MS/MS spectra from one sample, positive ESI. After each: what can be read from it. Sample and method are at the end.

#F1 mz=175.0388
strong (>30%): 91.0547 [C7H7+ (loss of C3O3)] 119.0493 [C8H7O+ (loss of C2O2)] 147.0440 [C9H7O2+ (loss of CO)] 165.0546
medium (5-30%): 175.0389 [precursor]
Call: The ion is C10H7O3+. Estimated probability 1.00. Retention time: 4.5 min.

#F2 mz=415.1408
strong (>30%): 191.0701 [C11H11O3+]
medium (5-30%): 147.0441 [C9H7O2+] 159.0440 [C10H7O2+] 175.0387 [C10H7O3+] 189.0545 [C11H9O3+] 190.0625 193.0495 [C10H9O4+] 207.0651 [C11H11O4+] 305.0801 337.0695 365.1026 [C21H17O6+ (loss of CH6O2)] 397.1280 [C22H21O7+ (loss of H2O)] 415.1376 [precursor]
weak (<5%): 277.0853 337.1067 [C20H17O5+ (loss of C2H6O3)]
Call: The ion is C22H23O8+. Estimated probability 1.00. Retention time: 4.5 min.

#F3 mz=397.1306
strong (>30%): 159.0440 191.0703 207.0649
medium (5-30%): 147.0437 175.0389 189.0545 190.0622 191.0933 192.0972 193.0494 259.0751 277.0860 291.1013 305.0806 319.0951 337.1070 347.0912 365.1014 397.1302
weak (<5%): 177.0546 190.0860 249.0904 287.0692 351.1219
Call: Unknown. Retention time: 4.5 min.

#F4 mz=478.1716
strong (>30%): 191.0337 [C10H7O4+] 207.0650 [C11H11O4+] 223.0598 [C11H11O5+]
medium (5-30%): 147.0441 [C9H7O2+] 163.0388 [C9H7O3+] 175.0389 [C10H7O3+] 181.0500 [C9H9O4+] 193.0493 [C10H9O4+] 205.0494 [C11H9O4+] 237.0394 [C11H9O6+] 319.0599 351.0854 379.0802 437.1233
weak (<5%): 177.0549 [C10H9O3+] 219.0650 [C12H11O4+] 397.0891
Call: Likely formula C23H24O10 ([M+NH4]+, ion C23H28NO10+). Estimated probability 0.98. Retention time: 4.5 min.

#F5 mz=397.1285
strong (>30%): 175.0388 [C10H7O3+] 191.0702 [C11H11O3+] 193.0494 [C10H9O4+] 207.0650 [C11H11O4+ (loss of C11H10O3)] 319.0958 [C20H15O4+ (loss of C2H6O3)]
medium (5-30%): 147.0440 [C9H7O2+] 159.0440 [C10H7O2+] 177.0543 [C10H9O3+] 189.0545 [C11H9O3+] 190.0620 259.0751 [C18H11O2+ (loss of C4H10O5)] 277.0860 [C18H13O3+ (loss of C4H8O4)] 287.0694 291.1008 337.1066 [C20H17O5+ (loss of C2H4O2)] 347.0912 [C21H15O5+ (loss of CH6O2)] 351.1225 [C21H19O5+ (loss of CH2O2)] 365.1010 397.1287 [precursor]
weak (<5%): 165.0548 [C9H9O3+] 191.0919 192.0971 231.0801 [C17H11O+ (loss of C5H10O6)] 305.0811 [C19H13O4+ (loss of C3H8O3)]
Call: The ion is C22H21O7+. Estimated probability 0.97. Retention time: 4.5 min.

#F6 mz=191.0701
strong (>30%): 159.0439 [C10H7O2+ (loss of CH4O)] 191.0701 [precursor]
medium (5-30%): 103.0546 [C8H7+ (loss of C3H4O3)] 119.0857 [C9H11+ (loss of C2O3)] 131.0491 [C9H7O+ (loss of C2H4O2)]
Call: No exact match. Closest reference: Sinapyl alcohol, COc1cc(C=CCO)cc(OC)c1O ([M+H-H2O]+ 193.0859), shifted by -2.0157 (-H2). 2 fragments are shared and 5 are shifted. That gives C11H11O3+. The link is tentative. Co-elutes with F2, which gives this ion as a fragment: possibly formed in the source. Retention time: 4.5 min.

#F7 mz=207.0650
strong (>30%): 147.0439 [C9H7O2+ (loss of C2H4O2)] 165.0545 [C9H9O3+ (loss of C2H2O)] 175.0388 [C10H7O3+ (loss of CH4O)] 193.0494 [C10H9O4+ (loss of CH2)] 207.0650 [precursor]
medium (5-30%): 91.0546 [C7H7+ (loss of C4H4O4)] 119.0492 [C8H7O+ (loss of C3H4O3)]
weak (<5%): 179.0700 [C10H11O3+ (loss of CO)]
Call: The ion is C11H11O4+. Estimated probability 1.00. Retention time: 4.6 min.

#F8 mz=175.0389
strong (>30%): 91.0547 [C7H7+ (loss of C3O3)] 119.0493 [C8H7O+ (loss of C2O2)] 147.0439 [C9H7O2+ (loss of CO)] 165.0545
medium (5-30%): 175.0388 [precursor]
Call: The ion is C10H7O3+. Estimated probability 1.00. Retention time: 4.6 min.

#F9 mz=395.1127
strong (>30%): 189.0545 [C11H9O3+] 247.0751 [C17H11O2+ (loss of C5H8O5)] 275.0698 [C18H11O3+ (loss of C4H8O4)] 303.0648 [C19H11O4+ (loss of C3H8O3)] 307.0959 [C19H15O4+ (loss of C3H4O3)] 331.0599 [C20H11O5+ (loss of C2H8O2)] 335.0908 [C20H15O5+ (loss of C2H4O2)] 363.0860 [C21H15O6+ (loss of CH4O)]
medium (5-30%): 107.0858 [C8H11+] 135.1170 161.1319 175.1483 190.0625 [C11H10O3+•] 191.0701 [C11H11O3+] 191.0857 [C15H11+] 219.0803 [C16H11O+ (loss of C6H8O6)] 261.0544 [C17H9O3+ (loss of C5H10O4)] 279.1019 [C18H15O3+ (loss of C4H4O4)] 289.0494 293.0803 [C18H13O4+ (loss of C4H6O3)] 321.0768 [C19H13O5+ (loss of C3H6O2)] 323.1271 [C20H19O4+ (loss of C2O3)] 349.0694 349.2885 351.1182 367.1177 [C21H19O6+ (loss of CO)] 395.1137 [precursor]
weak (<5%): 175.0392 [C10H7O3+]
Call: The ion is C22H19O7+. Estimated probability 0.94. Retention time: 4.6 min.

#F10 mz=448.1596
strong (>30%): 175.0388 [C10H7O3+] 207.0651 [C11H11O4+]
medium (5-30%): 147.0439 [C9H7O2+] 193.0495 [C10H9O4+]
weak (<5%): 363.0858 [C21H15O6+ (loss of CH11NO3)]
Call: Best ion formula, uncertain: C22H26NO9+. Estimated probability 0.73. Retention time: 4.6 min.

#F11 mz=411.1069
strong (>30%): 205.0493 [C11H9O4+]
medium (5-30%): 173.0232 187.0388 [C11H7O3+] 191.0336 [C10H7O4+] 206.0571 [C11H10O4+•] 207.0648 [C11H11O4+] 219.0648 [C12H11O4+ (loss of C10H8O4)] 291.0646 [C18H11O4+ (loss of C4H8O4)] 319.0596 [C19H11O5+ (loss of C3H8O3)] 351.0856 [C20H15O6+ (loss of C2H4O2)] 379.0806 [C21H15O7+ (loss of CH4O)] 397.0912 [C21H17O8+ (loss of CH2)] 411.1066 [precursor]
weak (<5%): 263.0697 [C17H11O3+ (loss of C5H8O5)] 347.0544 [C20H11O6+ (loss of C2H8O2)]
Call: Best ion formula, uncertain: C22H19O8+. Estimated probability 0.52. Retention time: 4.6 min.

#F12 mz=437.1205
strong (>30%): 189.0546 [C11H9O3+] 199.0366 [C10H8NaO3+] 229.0470 [C11H10NaO4+] 230.0547 [C11H11NaO4+•] 231.0629 [C11H12NaO4+] 405.0939 [C21H18NaO7+ (loss of CH4O)] 419.1093 [C22H20NaO7+ (loss of H2O)] 437.1212 [precursor]
medium (5-30%): 190.0869 193.0499 [C10H9O4+] 198.0285 [C10H7NaO3+•] 202.0594 [C10H11NaO3+•] 207.0646 [C11H11O4+] 213.0530 [C11H10NaO3+] 247.0581 [C11H12NaO5+ (loss of C11H10O3)] 361.1062 [C20H18NaO5+ (loss of C2H4O3)] 365.1372 [C20H22NaO5+ (loss of C2O3)] 373.0688 377.0974 387.0847 391.1176 393.1306 [C21H22NaO6+ (loss of CO2)] 409.1261 [C21H22NaO7+ (loss of CO)]
weak (<5%): 95.0859 [C7H11+] 175.0385 [C10H7O3+] 197.0203 [C10H6NaO3+] 203.0684 [C10H12NaO3+] 248.0648
Call: Likely formula C22H22O8 ([M+Na]+, ion C22H22NaO8+). Estimated probability 0.91. Retention time: 4.6 min.

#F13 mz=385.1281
strong (>30%): 221.0960 [C16H13O+ (loss of C5H8O6)] 249.0905 [C17H13O2+ (loss of C4H8O5)] 265.0859 [C17H13O3+ (loss of C4H8O4)] 275.0701 [C18H11O3+ (loss of C3H10O4)] 277.0857 [C18H13O3+ (loss of C3H8O4)] 293.0805 [C18H13O4+ (loss of C3H8O3)] 307.0964 [C19H15O4+ (loss of C2H6O3)] 309.1115 [C19H17O4+ (loss of C2H4O3)] 321.0755 [C19H13O5+ (loss of C2H8O2)] 325.1065 [C19H17O5+ (loss of C2H4O2)] 335.0905 353.1013 [C20H17O6+ (loss of CH4O)]
medium (5-30%): 147.0442 [C9H7O2+] 193.1014 [C15H13+ (loss of C6H8O7)] 205.0492 [C11H9O4+ (loss of C10H12O3)] 207.0645 207.1173 [C16H15+ (loss of C5H6O7)] 237.0903 247.0751 [C17H11O2+ (loss of C4H10O5)] 263.1057 279.1017 [C18H15O3+ (loss of C3H6O4)] 281.1177 [C18H17O3+ (loss of C3H4O4)] 291.1019 [C19H15O3+ (loss of C2H6O4)] 293.1166 [C19H17O3+ (loss of C2H4O4)] 297.1122 [C18H17O4+ (loss of C3H4O3)] 323.1275 [C20H19O4+ (loss of CH2O3)] 339.1218 367.1158
Call: The ion is C21H21O7+. Estimated probability 0.95. Retention time: 4.6 min.

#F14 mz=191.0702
strong (>30%): 159.0440 [C10H7O2+ (loss of CH4O)] 191.0702 [precursor]
medium (5-30%): 103.0545 [C8H7+ (loss of C3H4O3)] 119.0857 [C9H11+ (loss of C2O3)] 131.0492 [C9H7O+ (loss of C2H4O2)]
Call: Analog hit: Sinapyl alcohol | COc1cc(C=CCO)cc(OC)c1O | [M+H-H2O]+ | delta -2.0157 | -H2. 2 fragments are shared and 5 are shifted. That gives C11H11O3+. The formula is firmer than the structure. Retention time: 4.6 min.

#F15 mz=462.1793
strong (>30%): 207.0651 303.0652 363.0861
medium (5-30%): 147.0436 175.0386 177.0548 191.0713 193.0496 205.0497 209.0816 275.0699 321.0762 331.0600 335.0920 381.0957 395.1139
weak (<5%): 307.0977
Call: No confident match or formula. Retention time: 4.6 min.

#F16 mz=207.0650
strong (>30%): 147.0439 [C9H7O2+ (loss of C2H4O2)] 165.0545 [C9H9O3+ (loss of C2H2O)] 175.0388 [C10H7O3+ (loss of CH4O)] 193.0494 [C10H9O4+ (loss of CH2)] 207.0651 [precursor]
medium (5-30%): 91.0547 [C7H7+ (loss of C4H4O4)] 119.0493 [C8H7O+ (loss of C3H4O3)]
weak (<5%): 179.0701 [C10H11O3+ (loss of CO)]
Call: The ion is C11H11O4+. Estimated probability 1.00. Retention time: 4.7 min.

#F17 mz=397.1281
strong (>30%): 191.0702 [C11H11O3+]
medium (5-30%): 159.0440 [C10H7O2+] 175.0388 [C10H7O3+] 189.0546 [C11H9O3+] 190.0622 207.0649 [C11H11O4+ (loss of C11H10O3)] 277.0857 [C18H13O3+ (loss of C4H8O4)] 305.0802 [C19H13O4+ (loss of C3H8O3)] 337.1064 [C20H17O5+ (loss of C2H4O2)] 365.1016 [C21H17O6+ (loss of CH4O)] 397.1294 [precursor]
Call: The ion is C22H21O7+. Estimated probability 0.97. Retention time: 4.7 min.

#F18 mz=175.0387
strong (>30%): 91.0547 [C7H7+ (loss of C3O3)] 119.0493 [C8H7O+ (loss of C2O2)] 147.0440 [C9H7O2+ (loss of CO)] 165.0546
medium (5-30%): 175.0388 [precursor]
Call: The ion is C10H7O3+. Estimated probability 1.00. Retention time: 4.7 min.

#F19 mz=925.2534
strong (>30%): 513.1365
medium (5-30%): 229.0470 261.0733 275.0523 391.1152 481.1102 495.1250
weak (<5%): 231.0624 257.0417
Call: Not annotated. Retention time: 4.7 min.

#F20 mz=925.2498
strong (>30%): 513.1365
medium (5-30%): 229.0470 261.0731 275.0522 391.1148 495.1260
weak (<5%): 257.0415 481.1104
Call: No annotation. Retention time: 4.7 min.

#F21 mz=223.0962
strong (>30%): 131.0491 [C9H7O+ (loss of C3H8O3)] 159.0438 [C10H7O2+ (loss of C2H8O2)] 177.0544 [C10H9O3+ (loss of C2H6O)] 191.0700 [C11H11O3+ (loss of CH4O)]
medium (5-30%): 103.0545 [C8H7+ (loss of C4H8O4)] 123.0805 [C8H11O+ (loss of C4H4O3)] 163.0751 [C10H11O2+ (loss of C2H4O2)] 223.0961 [precursor]
Call: Likely formula C12H14O4 ([M+H]+, ion C12H15O4+). Estimated probability 0.91. Retention time: 4.7 min.
Structure candidates for C12H14O4 [M+H]+, most likely first: dimethyl 2-benzylpropanedioate, COC(=O)C(Cc1ccccc1)C(=O)OC: 0.06; dimethyl 3,3a,6,6a-tetrahydropentalene-1,4-dicarboxylate, COC(=O)C1=CCC2C(C(=O)OC)=CCC12: 0.04; not listed: 0.90

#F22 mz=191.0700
strong (>30%): 159.0439 [C10H7O2+ (loss of CH4O)] 191.0701 [precursor]
medium (5-30%): 103.0545 [C8H7+ (loss of C3H4O3)] 119.0857 [C9H11+ (loss of C2O3)] 131.0491 [C9H7O+ (loss of C2H4O2)]
weak (<5%): 95.0496 [C6H7O+ (loss of C5H4O2)]
Call: The ion is C11H11O3+. Estimated probability 1.00. Retention time: 4.7 min.

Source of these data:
Sample origin: Stachytarpheta cayennensis
Instrument: Q Exactive
Method: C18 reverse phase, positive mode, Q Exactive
Extract: methanol-water (4:1)
Latitude and longitude as deposited: 21.64 N, 158.06 W
Material: plant
Dataset: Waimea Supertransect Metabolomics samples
